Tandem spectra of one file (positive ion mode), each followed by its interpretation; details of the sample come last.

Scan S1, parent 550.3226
# ++++ above 50% of base peak
147.1168 [C11H15+]	149.1325 [C11H17+]	203.1792 [C15H23+]
# +++ 20-50%
167.0702 [C9H11O3+]	221.1895 [C15H25O+]
# ++ 5-20%
73.0289 [C3H5O2+]	85.0287 [C4H5O2+]	115.0389 [C5H7O3+]	127.0391 [C6H7O3+]	133.0495 [C5H9O4+]	145.0493 [C6H9O4+]	163.0598 [C6H11O5+]	168.0737	259.0815 [C11H15O7+]
Result: C26H48NO11+; most likely C26H44O11 as [M+NH4]+. No structure assigned. Elutes at 314 s.

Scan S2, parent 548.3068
# ++++ above 50% of base peak
149.1325 [C11H17+]
# +++ 20-50%
93.0703 [C7H9+]	105.0185 [C3H5O4+]	107.0858 [C8H11+]	121.1014 [C9H13+]
# ++ 5-20%
81.0703 [C6H9+]	85.0652 [C5H9O+]	109.1014 [C8H13+]	123.1172 [C9H15+]	127.0390 [C6H7O3+]	145.0494 [C6H9O4+]	159.1170 [C12H15+]	201.1640 [C15H21+]	231.0497 [C9H11O7+]
Result: C26H46NO11+; most likely C26H42O11 as [M+NH4]+. No structure assigned. Elutes at 315 s.

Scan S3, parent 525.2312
# ++++ above 50% of base peak
289.0527 [C9H14NaO9+]	525.2300 [precursor]
# ++ 5-20%
245.0630 [C8H14NaO7+]	259.1670 [C15H24NaO2+]	287.0371 [C9H12NaO9+]	481.2405 [C23H38NaO9+ (CO2 lost)]
Result: C24H38NaO11+; most likely C24H38O11 as [M+Na]+. No structure assigned. Elutes at 316 s.

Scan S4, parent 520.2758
# ++++ above 50% of base peak
105.0702 [C8H9+]	107.0858 [C8H11+]	149.1325 [C11H17+]	161.1324 [C12H17+]
# +++ 20-50%
81.0704 [C6H9+]	85.0654 [C5H9O+]	95.0860 [C7H11+]	105.0185 [C3H5O4+]	119.0857 [C9H11+]	121.1014 [C9H13+]	145.1012 [C11H13+]	159.1168 [C12H15+]	201.1638 [C15H21+]	219.1743 [C15H23O+]
Result: C24H42NO11+; most likely C24H38O11 as [M+NH4]+. No structure assigned. Elutes at 317 s.

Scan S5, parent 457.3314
# ++++ above 50% of base peak
203.1797 [C15H23+]	457.3312 [precursor]
# +++ 20-50%
95.0861 [C7H11+]	149.1326 [C11H17+]	163.1482 [C12H19+]	177.1634 [C13H21+]	187.1480 [C14H19+]	189.1637 [C14H21+]	411.3265 [C28H43O2+ (CH2O2 lost)]
# ++ 5-20%
175.1481 [C13H19+]	191.1428 [C13H19O+]	201.1636 [C15H21+]	205.1586 [C14H21O+]	393.3152 [C28H41O+ (CH2O2 + H2O lost)]
Result: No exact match. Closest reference: Maslinic acid, CC1(C)CCC2(C(=O)O)CCC3(C)C(=CCC4C5(C)CC(O)C(O)C(C)(C)C5CCC43C)C2C1 ([M+H]+ 473.3625), shifted by -16.0313 (-CH4). (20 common, 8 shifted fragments) So [M+H]+ of C29H44O4. Treat the relationship as a lead only. Elutes at 318 s.

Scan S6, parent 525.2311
# ++++ above 50% of base peak
289.0527 [C9H14NaO9+]	525.2304 [precursor]
# ++ 5-20%
245.0632 [C8H14NaO7+]	259.1667 [C15H24NaO2+]	287.0371 [C9H12NaO9+]	481.2408 [C23H38NaO9+ (CO2 lost)]
# + below 5%
261.1823 [C15H26NaO2+]	277.1773 [C15H26NaO3+]
Result: C24H38NaO11+; most likely C24H38O11 as [M+Na]+. No structure assigned. Elutes at 318 s.

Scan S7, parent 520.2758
# ++++ above 50% of base peak
81.0705 [C6H9+]	105.0186 [C3H5O4+]	105.0702 [C8H9+]	107.0859 [C8H11+]	121.1014 [C9H13+]	133.1012 [C10H13+]	143.1067 [C8H15O2+]	149.1325 [C11H17+]	161.1324 [C12H17+]	201.1637 [C15H21+]	219.1745 [C15H23O+]
# +++ 20-50%
125.0962 [C8H13O+]	145.1012 [C11H13+]	159.1171 [C12H15+]
Result: C24H42NO11+; most likely C24H38O11 as [M+NH4]+. No structure assigned. Elutes at 318 s.

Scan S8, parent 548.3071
# ++++ above 50% of base peak
149.1325 [C11H17+]
# +++ 20-50%
93.0704 [C7H9+]	105.0186 [C3H5O4+]	107.0859 [C8H11+]	121.1014 [C9H13+]	203.1792 [C15H23+]
# ++ 5-20%
81.0704 [C6H9+]	85.0291 [C4H5O2+]	85.0653 [C5H9O+]	127.0391 [C6H7O3+]	145.0497 [C6H9O4+]	219.1749 [C15H23O+]	231.0501 [C9H11O7+]	249.0599 [C9H13O8+]
Result: C26H46NO11+; most likely C26H42O11 as [M+NH4]+. No structure assigned. Elutes at 318 s.

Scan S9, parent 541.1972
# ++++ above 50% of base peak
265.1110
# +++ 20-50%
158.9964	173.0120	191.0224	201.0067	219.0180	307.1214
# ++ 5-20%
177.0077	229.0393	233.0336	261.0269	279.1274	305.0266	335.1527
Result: Unknown. Elutes at 319 s.

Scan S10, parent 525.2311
# ++++ above 50% of base peak
289.0527 [C9H14NaO9+]	525.2304 [precursor]
# ++ 5-20%
245.0627 [C8H14NaO7+]	259.1664 [C15H24NaO2+]	287.0371 [C9H12NaO9+]	481.2401 [C23H38NaO9+ (CO2 lost)]
Result: C24H38NaO11+; most likely C24H38O11 as [M+Na]+. No structure assigned. Elutes at 320 s.

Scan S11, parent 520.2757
# ++++ above 50% of base peak
81.0703 [C6H9+]	105.0185 [C3H5O4+]	105.0701 [C8H9+]	107.0856 [C8H11+]	119.0855 [C9H11+]	121.1014 [C9H13+]	145.1012 [C11H13+]	149.1323 [C11H17+]	159.1168 [C12H15+]	161.1321 [C12H17+]	201.1637 [C15H21+]	219.1739 [C15H23O+]	237.1848 [C15H25O2+]
# +++ 20-50%
133.1013 [C10H13+]
Result: C24H42NO11+; most likely C24H38O11 as [M+NH4]+. No structure assigned. Elutes at 320 s.

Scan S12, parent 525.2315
# ++++ above 50% of base peak
289.0527 [C9H14NaO9+]	525.2305 [precursor]
# ++ 5-20%
245.0630 [C8H14NaO7+]	259.1669 [C15H24NaO2+]	287.0371 [C9H12NaO9+]	481.2405 [C23H38NaO9+ (CO2 lost)]	507.2178
Result: C24H38NaO11+; most likely C24H38O11 as [M+Na]+. No structure assigned. Elutes at 321 s.

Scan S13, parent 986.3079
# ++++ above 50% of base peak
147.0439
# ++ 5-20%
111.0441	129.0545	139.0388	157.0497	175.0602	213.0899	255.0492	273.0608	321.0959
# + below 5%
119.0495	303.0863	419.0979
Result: No confident match or formula. Elutes at 322 s.

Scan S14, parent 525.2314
# ++++ above 50% of base peak
289.0527 [C9H14NaO9+]	525.2303 [precursor]
# +++ 20-50%
481.2407 [C23H38NaO9+ (CO2 lost)]
# ++ 5-20%
245.0629 [C8H14NaO7+]	259.1664 [C15H24NaO2+]	261.1824 [C15H26NaO2+]	287.0369 [C9H12NaO9+]	507.2186 [C24H36NaO10+ (H2O lost)]
Result: C24H38NaO11+; most likely C24H38O11 as [M+Na]+. No structure assigned. Elutes at 322 s.

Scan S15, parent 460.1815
# ++++ above 50% of base peak
195.1014 [C11H15O3+]
# +++ 20-50%
85.0289 [C4H5O2+]	105.0185 [C3H5O4+]	127.0390 [C6H7O3+]	145.0494 [C6H9O4+]
# ++ 5-20%
97.0288 [C5H5O2+]	99.0443 [C5H7O2+]	108.0446	109.0286 [C6H5O2+]	159.0287 [C6H7O5+]	163.0752 [C10H11O2+]	231.0497 [C9H11O7+]	248.0762 [C9H14NO7+]
# + below 5%
87.0081 [C3H3O3+]
Result: C20H30NO11+; most likely C20H26O11 as [M+NH4]+. No structure assigned. Elutes at 322 s.
Ranked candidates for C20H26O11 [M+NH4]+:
  11% C=CCc1cc(OC)c(OC2OC(COC(=O)CC(=O)O)C(O)C(O)C2O)c(OC)c1 (in silico)
  89% other

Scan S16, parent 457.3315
# ++++ above 50% of base peak
203.1793 [C15H23+]
# +++ 20-50%
149.1323 [C11H17+]	163.1479 [C12H19+]	177.1637 [C13H21+]	187.1480 [C14H19+]	189.1636 [C14H21+]	393.3146 [C28H41O+ (CH2O2 + H2O lost)]	411.3253 [C28H43O2+ (CH2O2 lost)]	457.3307 [precursor]
# ++ 5-20%
95.0859 [C7H11+]	175.1480 [C13H19+]	201.1636 [C15H21+]	205.1584 [C14H21O+]	439.3205
Result: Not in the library, but it fragments like Maslinic acid (CC1(C)CCC2(C(=O)O)CCC3(C)C(=CCC4C5(C)CC(O)C(O)C(C)(C)C5CCC43C)C2C1) offset by -16.0313 = -CH4. 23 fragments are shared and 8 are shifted. That gives C29H44O4 ([M+H]+). The scaffold is a hypothesis. Elutes at 323 s.

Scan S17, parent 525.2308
# ++++ above 50% of base peak
525.2303 [precursor]
# +++ 20-50%
481.2407 [C23H38NaO9+ (CO2 lost)]
# ++ 5-20%
289.0530 [C9H14NaO9+]	463.2300 [C23H36NaO8+ (CH2O3 lost)]	489.2101	507.2197 [C24H36NaO10+ (H2O lost)]
# + below 5%
245.0629 [C8H14NaO7+]	259.1666 [C15H24NaO2+]	277.1768 [C15H26NaO3+]	411.2000	421.2205	437.1755	439.2299 [C21H36NaO8+ (C3H2O3 lost)]	445.2199 [C23H34NaO7+ (CH4O4 lost)]
Result: C24H38NaO11+; most likely C24H38O11 as [M+Na]+. No structure assigned. Elutes at 325 s.

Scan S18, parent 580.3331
# ++++ above 50% of base peak
97.0652 [C6H9O+]	167.0702 [C9H11O3+]	269.1744 [C15H25O4+]	365.2319
# +++ 20-50%
115.0755 [C6H11O2+]	149.1326 [C11H17+]	168.0735	273.1844 [C18H25O2+]	291.1946 [C18H27O3+]	351.1218	352.1261	383.2425 [C21H35O6+]
# ++ 5-20%
69.0706 [C5H9+]	93.0702 [C7H9+]
Result: C27H50NO12+; most likely C27H46O12 as [M+NH4]+. No structure assigned. Elutes at 325 s.

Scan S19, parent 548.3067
# ++++ above 50% of base peak
149.1325 [C11H17+]	167.1430 [C11H19O+]
# +++ 20-50%
105.0186 [C3H5O4+]	107.0858 [C8H11+]	121.1011 [C9H13+]	127.0388 [C6H7O3+]	143.1069 [C8H15O2+]	219.1740 [C15H23O+]
# ++ 5-20%
81.0705 [C6H9+]	85.0288 [C4H5O2+]	93.0706 [C7H9+]	125.0958 [C8H13O+]	133.1012 [C10H13+]	201.1640 [C15H21+]
Result: C26H46NO11+; most likely C26H42O11 as [M+NH4]+. No structure assigned. Elutes at 326 s.

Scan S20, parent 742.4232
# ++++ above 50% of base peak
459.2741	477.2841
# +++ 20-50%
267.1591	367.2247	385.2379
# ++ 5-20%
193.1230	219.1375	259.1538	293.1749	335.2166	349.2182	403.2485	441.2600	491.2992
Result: Unassigned. Elutes at 326 s.

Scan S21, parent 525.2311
# ++++ above 50% of base peak
525.2303 [precursor]
# +++ 20-50%
481.2406 [C23H38NaO9+ (CO2 lost)]
# ++ 5-20%
277.1772 [C15H26NaO3+]	289.0528 [C9H14NaO9+]	463.2301 [C23H36NaO8+ (CH2O3 lost)]	507.2197 [C24H36NaO10+ (H2O lost)]
# + below 5%
245.0629 [C8H14NaO7+]	259.1666 [C15H24NaO2+]	411.1978 [C19H32NaO8+]	439.2292 [C21H36NaO8+ (C3H2O3 lost)]	489.2088
Result: C24H38NaO11+; most likely C24H38O11 as [M+Na]+. No structure assigned. Elutes at 326 s.

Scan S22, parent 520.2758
# ++++ above 50% of base peak
167.1430 [C11H19O+]	219.1744 [C15H23O+]
# +++ 20-50%
125.0962 [C8H13O+]	133.1012 [C10H13+]	143.1068 [C8H15O2+]	149.1325 [C11H17+]
# ++ 5-20%
71.0498 [C4H7O+]	81.0704 [C6H9+]	93.0702 [C7H9+]	95.0858 [C7H11+]	145.1012 [C11H13+]	147.1168 [C11H15+]	159.1167 [C12H15+]	201.1638 [C15H21+]
Result: C24H42NO11+; most likely C24H38O11 as [M+NH4]+. No structure assigned. Elutes at 326 s.

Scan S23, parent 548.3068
# ++++ above 50% of base peak
167.1430 [C11H19O+]
# +++ 20-50%
149.1325 [C11H17+]	219.1741 [C15H23O+]
# ++ 5-20%
71.0498 [C4H7O+]	81.0706 [C6H9+]	95.0860 [C7H11+]	105.0185 [C3H5O4+]	107.0858 [C8H11+]	125.0963 [C8H13O+]	133.1013 [C10H13+]	143.1066 [C8H15O2+]	147.1166 [C11H15+]	201.1646 [C15H21+]	237.1853 [C15H25O2+]
Result: C26H46NO11+; most likely C26H42O11 as [M+NH4]+. No structure assigned. Elutes at 326 s.

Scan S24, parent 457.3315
# ++++ above 50% of base peak
203.1793 [C15H23+]	457.3305 [precursor]
# +++ 20-50%
149.1324 [C11H17+]	163.1479 [C12H19+]	177.1637 [C13H21+]	187.1478 [C14H19+]	189.1634 [C14H21+]	411.3259 [C28H43O2+ (CH2O2 lost)]
# ++ 5-20%
95.0859 [C7H11+]	175.1481 [C13H19+]	191.1429 [C13H19O+]	201.1636 [C15H21+]	393.3157 [C28H41O+ (CH2O2 + H2O lost)]	439.3208
Result: Level 3: related to the [M+H]+ ion of Maslinic acid, CC1(C)CCC2(C(=O)O)CCC3(C)C(=CCC4C5(C)CC(O)C(O)C(C)(C)C5CCC43C)C2C1, with -CH4 (-16.0313 Da). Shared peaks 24, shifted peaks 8. Formula C29H44O4, [M+H]+. The formula is firmer than the structure. Elutes at 327 s.

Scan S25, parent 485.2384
# ++++ above 50% of base peak
219.1741 [C15H23O+]
# +++ 20-50%
273.0607 [C11H13O8+]
# ++ 5-20%
81.0704 [C6H9+]	111.0442 [C6H7O2+]	121.1014 [C9H13+]	125.0963 [C8H13O+]	133.1011 [C10H13+]	143.1068 [C8H15O2+]	147.1169 [C11H15+]	163.1119 [C11H15O+]	203.1788 [C15H23+]	237.1847 [C15H25O2+]	317.0826	439.3202
Result: The ion is C24H37O10+. Elutes at 327 s.

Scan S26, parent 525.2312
# ++++ above 50% of base peak
525.2308 [precursor]
# +++ 20-50%
481.2407 [C23H38NaO9+ (CO2 lost)]
# ++ 5-20%
289.0531 [C9H14NaO9+]	463.2301 [C23H36NaO8+ (CH2O3 lost)]	489.2091	507.2201 [C24H36NaO10+ (H2O lost)]
# + below 5%
259.1672 [C15H24NaO2+]	277.1771 [C15H26NaO3+]	287.0373 [C9H12NaO9+]	393.1882 [C19H30NaO7+]	421.2190 [C21H34NaO7+]	437.1773 [C20H30NaO9+ (C4H8O2 lost)]	439.2299 [C21H36NaO8+ (C3H2O3 lost)]	445.2208 [C23H34NaO7+ (CH4O4 lost)]
Result: C24H38NaO11+; most likely C24H38O11 as [M+Na]+. No structure assigned. Elutes at 329 s.

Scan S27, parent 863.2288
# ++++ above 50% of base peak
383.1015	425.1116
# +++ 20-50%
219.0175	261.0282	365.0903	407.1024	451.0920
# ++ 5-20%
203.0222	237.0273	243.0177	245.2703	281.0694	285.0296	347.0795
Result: No annotation. Elutes at 329 s.

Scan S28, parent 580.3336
# ++++ above 50% of base peak
97.0652 [C6H9O+]	115.0756 [C6H11O2+]	269.1750 [C15H25O4+]	273.1846 [C18H25O2+]	365.2320
# +++ 20-50%
81.0705 [C6H9+]	95.0860 [C7H11+]	133.1012 [C10H13+]	149.1323 [C11H17+]	217.1589 [C15H21O+]	233.1538 [C15H21O2+]	291.1950 [C18H27O3+]	297.1685 [C16H25O5+]	383.2420 [C21H35O6+]
Result: C27H50NO12+; most likely C27H46O12 as [M+NH4]+. No structure assigned. Elutes at 330 s.

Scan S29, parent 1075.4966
# ++++ above 50% of base peak
439.3206 [C29H43O3+]	457.3312 [C29H45O4+]
# +++ 20-50%
105.0185 [C3H5O4+]	127.0390 [C6H7O3+]	203.1795 [C15H23+]	393.3147 [C28H41O+]	411.3251 [C28H43O2+]
# ++ 5-20%
85.0289 [C4H5O2+]	97.0288 [C5H5O2+]	145.0497 [C6H9O4+]	163.1479 [C12H19+]	231.0500 [C9H11O7+]	395.3304 [C28H43O+]	421.3103 [C29H41O2+]
Result: C51H79O24+; most likely C51H78O24 as [M+H]+. No structure assigned. Elutes at 330 s.

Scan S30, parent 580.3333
# ++++ above 50% of base peak
97.0652 [C6H9O+]	115.0756 [C6H11O2+]	269.1747 [C15H25O4+]	273.1846 [C18H25O2+]	365.2322
# +++ 20-50%
69.0706 [C5H9+]	93.0705 [C7H9+]	133.1012 [C10H13+]	149.1324 [C11H17+]	233.1537 [C15H21O2+]	291.1951 [C18H27O3+]	297.1693 [C16H25O5+]
# ++ 5-20%
159.1169 [C12H15+]	177.1277 [C12H17O+]
Result: C27H50NO12+; most likely C27H46O12 as [M+NH4]+. No structure assigned. Elutes at 331 s.

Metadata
Sample origin: Symphyotrichum dumosum
Instrument: Orbitrap Fusion
Material: leaf
Setting: botanical garden, adult live plants
Title: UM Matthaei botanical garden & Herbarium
